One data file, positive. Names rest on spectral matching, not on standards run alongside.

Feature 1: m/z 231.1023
56.965 (I=7.4); 81.070 (I=5.1); 93.070 (I=8.4); 107.049 (I=12.2) C7H7O+ (loss of C7H8O2); 109.065 (I=5.7); 121.065 (I=100.0) C8H9O+ (loss of C6H6O2); 122.068 (I=9.1); 123.044 (I=20.0); 137.060 (I=92.6) C8H9O2+ (loss of C6H6O); 138.063 (I=7.6); 207.033 (I=12.0); 213.092 (I=7.3) C14H13O2+ (loss of H2O); 225.045 (I=5.5); 231.102 (I=43.9) C14H15O3+ precursor
-> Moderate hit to Dihydroresveratrol, Oc1ccc(CCc2cc(O)cc(O)c2)cc1; C14H14O3 as [M+H]+. The formula is firmer than the structure. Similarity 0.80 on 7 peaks. tR 3.1 min.

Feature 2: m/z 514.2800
81.070 (I=39.2) C6H9+; 95.086 (I=62.7) C7H11+; 109.101 (I=39.1) C8H13+; 126.022 (I=86.7) C2H8NO3S+; 145.101 (I=38.0) C11H13+; 147.117 (I=41.3) C11H15+; 159.117 (I=42.5) C12H15+; 253.195 (I=62.8) C19H25+; 307.242 (I=100.0) C23H31+; 317.226 (I=41.8) C24H29+ (loss of C2H15NO7S); 325.253 (I=86.8) C23H33O+ (loss of C3H11NO6S); 335.237 (I=98.9) C24H31O+ (loss of C2H13NO6S); 353.248 (I=85.1) C24H33O2+ (loss of C2H11NO5S); 478.262 (I=73.1) C26H40NO5S+ (loss of 2 H2O)
-> Ion C26H44NO7S+, likely [M+H]+ of C26H43NO7S; structure open. tR 3.2 min.
Candidates for C26H43NO7S [M+H]+, with the chance of each: 20% CC(=CCC(=O)NCCS(=O)(=O)O)C1CCC2C3C(O)C(O)C4CC(O)CCC4(C)C3CCC12C (in silico); 3% CC(C=CC(=O)NCCS(=O)(=O)O)C1CCC2C3C(O)CC4CC(O)CCC4(C)C3CC(O)C12C (in silico); 77% other

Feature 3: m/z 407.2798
95.086 (I=31.7) C7H11+; 105.070 (I=30.4) C8H9+; 107.086 (I=30.9) C8H11+; 133.101 (I=51.1) C10H13+; 159.117 (I=56.9) C12H15+; 167.107 (I=48.5) C10H15O2+; 169.087 (I=36.8) C9H13O3+; 179.107 (I=100.0) C11H15O2+; 201.164 (I=38.1) C15H21+; 255.211 (I=29.5) C19H27+ (loss of C5H12O5); 353.248 (I=97.8) C24H33O2+ (loss of 3 H2O); 354.251 (I=30.6); 371.259 (I=68.3) C24H35O3+ (loss of 2 H2O); 389.269 (I=89.1) C24H37O4+ (loss of H2O)
-> Ion C24H39O5+, likely [M+H]+ of C24H38O5; structure open. Likely class: Steroids and steroid derivatives. tR 3.3 min.

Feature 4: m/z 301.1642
55.018 (I=2.9); 69.070 (I=100.0) C5H9+; 70.074 (I=5.2); 73.065 (I=5.2) C4H9O+; 97.065 (I=36.5) C6H9O+; 98.068 (I=2.4); 115.076 (I=70.8) C6H11O2+ (loss of C9H14O4); 116.079 (I=4.8); 169.086 (I=10.4) C9H13O3+ (loss of C6H12O3); 187.097 (I=8.4) C9H15O4+ (loss of C6H10O2); 301.164 (I=6.3) C15H25O6+ precursor
-> Formula C15H24O6 ([M+H]+), rings plus double bonds: 4. No structure assigned. tR 3.3 min.

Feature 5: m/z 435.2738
81.070 (I=42.5) C6H9+; 95.086 (I=49.3) C7H11+; 107.086 (I=62.5) C8H11+; 119.086 (I=43.2) C9H11+; 133.101 (I=43.7) C10H13+; 145.101 (I=42.7) C11H13+; 159.117 (I=52.4) C12H15+; 175.112 (I=59.2) C12H15O+; 189.128 (I=41.3) C13H17O+; 221.154 (I=52.0) C14H21O2+; 363.231 (I=54.5) C25H31O2+ (loss of H8O4); 381.242 (I=81.7) C25H33O3+ (loss of 3 H2O); 399.253 (I=100.0) C25H35O4+ (loss of 2 H2O); 417.265 (I=83.1) C25H37O5+ (loss of H2O)
-> Ion formula C25H39O6+; adduct and structure open. tR 3.2 min.

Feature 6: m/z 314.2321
81.070 (I=15.0) C6H9+; 107.086 (I=7.6) C8H11+; 133.101 (I=12.6) C10H13+ (loss of C7H19NO4); 159.117 (I=21.7) C12H15+ (loss of C5H17NO4); 179.107 (I=11.5); 215.180 (I=100.0) C16H23+ (loss of CH9NO4); 216.183 (I=18.7); 233.190 (I=24.4) C16H25O+ (loss of CH7NO3); 243.175 (I=25.0) C17H23O+ (loss of H9NO3); 261.185 (I=89.4) C17H25O2+ (loss of 2 H2O + NH3); 262.189 (I=18.3); 269.190 (I=11.5); 279.195 (I=53.2) C17H27O3+ (loss of H2O + NH3); 280.199 (I=12.7)
-> Ion formula C17H32NO4+; adduct and structure open. tR 3.2 min.

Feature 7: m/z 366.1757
69.070 (I=60.5) C5H9+; 89.060 (I=17.2) C4H9O2+; 97.065 (I=36.4) C6H9O+; 115.076 (I=100.0) C6H11O2+; 116.079 (I=6.5); 145.050 (I=16.0) C6H9O4+; 169.086 (I=17.5) C9H13O3+ (loss of C6H15NO6); 187.097 (I=31.2) C9H15O4+ (loss of C6H13NO5); 217.071 (I=5.4) C9H13O6+ (loss of C6H15NO3); 241.107 (I=9.5) C12H17O5+ (loss of C3H11NO4); 259.118 (I=27.0) C12H19O6+ (loss of C3H9NO3); 260.121 (I=4.1); 331.139 (I=27.7) C15H23O8+ (loss of H2O + NH3); 332.143 (I=5.4)
-> Ion C15H28NO9+, likely [M+NH4]+ of C15H24O9; structure open. Likely class: Carboxylic acids and derivatives. tR 3.3 min.

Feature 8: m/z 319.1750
69.070 (I=46.5) C5H9+; 70.074 (I=2.4); 73.065 (I=5.6) C4H9O+; 97.065 (I=14.6) C6H9O+; 115.075 (I=100.0) C6H11O2+; 116.079 (I=6.9); 187.097 (I=2.2)
-> Formula only (level 4): C15H26O7, [M+H]+. tR 3.3 min.

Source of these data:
Organism: Rattus norvegicus
Acquired on: Q Exactive
This injection: material: feces
Title: ONR RatStudy
Keywords: Sleep Deprivation
MassIVE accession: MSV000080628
